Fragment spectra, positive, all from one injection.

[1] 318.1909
(99.0438,100) (C5H7O2+)
(101.0593,59) (C5H9O2+)
(157.0859,53) (C8H13O3+)
(113.0589,50) (C6H9O2+)
(97.0644,46) (C6H9O+)
(115.0760,31) (C6H11O2+)
-> Likely formula C15H24O6 ([M+NH4]+, ion C15H28NO6+). Confidence 0.91. Observed at 196 s. Collision energy 30.

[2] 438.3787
(133.0854,100)
(89.0596,91)
(239.1494,67) (C10H23O6+)
(71.0854,36) (C5H11+)
(57.0698,28) (C4H9+)
(177.1112,22)
(195.1232,15) (C8H19O5+)
-> Likely formula C23H48O6 ([M+NH4]+, ion C23H52NO6+). Class: Organooxygen compounds. Confidence 0.90. Observed at 196 s. Collision energy 30.
Possible structures for C23H48O6 [M+NH4]+ (probability): 2-[2-[2-[2-(2-tridecoxyethoxy)ethoxy]ethoxy]ethoxy]ethanol, CCCCCCCCCCCCCOCCOCCOCCOCCOCCO (0.30) | CCCCCCCCCCCC(C)OCCOCCOCCOCCOCCO (in silico) (0.07) | other (0.63)

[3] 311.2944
(109.1013,100) (C8H13+)
(70.9615,44)
(69.0704,37) (C5H9+)
(151.1494,37)
-> Composition C20H39O2+; not identified further. Confidence 0.98. Observed at 196 s. Collision energy 30.
Possible structures for C20H38O2 [M+H]+ (probability): 2-[(9Z,12Z)-octadeca-9,12-dienoxy]ethanol, CCCCCC=CCC=CCCCCCCCCOCCO (0.28) | Cyclopropaneoctanoic acid, 2-octyl-, methyl ester, (1R,2S)-, CCCCCCCCC1CC1CCCCCCCC(=O)OC (0.10) | other (0.62)

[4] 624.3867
(184.0731,100) (C5H15NO4P+)
(104.1065,2)
(624.3895,2) (precursor)
(86.0965,2)
(583.3596,2)
(381.4150,1)
-> Composition C30H59NO10P+; not identified further. Class: Glycerophospholipids. Confidence 0.99. Observed at 196 s. Collision energy 30.

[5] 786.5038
(750.5264,100)
(184.0731,63) (C5H15NO4P+)
(166.1589,28) (C11H20N+)
(184.1693,23) (C11H22NO+)
(84.0806,22) (C5H10N+)
(751.5309,13)
(786.5007,6) (precursor)
(123.1173,6) (C9H15+)
(385.2700,6) (C18H42O6P+)
(367.2597,5) (C18H40O5P+)
(185.0769,5)
(120.0578,5)
(285.1833,4)
(650.4327,4)
-> Precursor ion composition C45H73NO8P+; no structure assigned. Observed at 197 s. Collision energy 30.

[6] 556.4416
(89.0597,100) (C4H9O2+)
(133.0860,77) (C6H13O3+)
(104.1071,55)
(390.9818,43)
(373.6828,36)
(472.7088,36)
-> Composition C28H62NO9+; not identified further. Class: Organooxygen compounds. Confidence 0.93. Observed at 197 s. Collision energy 30.

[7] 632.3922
(184.0731,100) (C5H15NO4P+)
(632.3942,4) (precursor)
(184.0520,4)
(104.1077,3)
(102.1269,2)
(88.0974,2)
(338.3193,2)
(93.9572,2)
(604.4673,2)
(616.8939,2)
(624.0238,2)
-> Composition C32H59NO9P+; not identified further. Class: Glycerophospholipids. Confidence 0.93. Observed at 198 s. Collision energy 30.

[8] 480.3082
(339.2891,100) (C21H39O3+)
(340.2927,5)
(95.0853,4) (C7H11+)
(83.0854,3)
(109.1011,3)
(97.1009,3)
(308.2953,3)
(265.2525,3)
(69.0698,3)
(135.1166,3)
(81.0698,3)
(121.1011,2)
(62.0599,2)
(247.2417,2)
-> Fragments are those of a lysophosphatidylethanolamine. Mass fits LPE 18:1, C23H46NO7P, as [M+H]+. Observed at 199 s. Collision energy 30.

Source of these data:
Source: Caenorhabditis elegans
MS platform: Thermo Orbitrap ID-X Tribrid
Sample metadata: genotype: osm-8(dr170) ptr-23(dr180) double mutant; medium: NGM plates with OP50, 51 mM NaCl; method: positive mode lipidomics, C18; material: whole worms (day 1 adults); time: day 1 adult; sample source: C.Elegans tissue
Dataset: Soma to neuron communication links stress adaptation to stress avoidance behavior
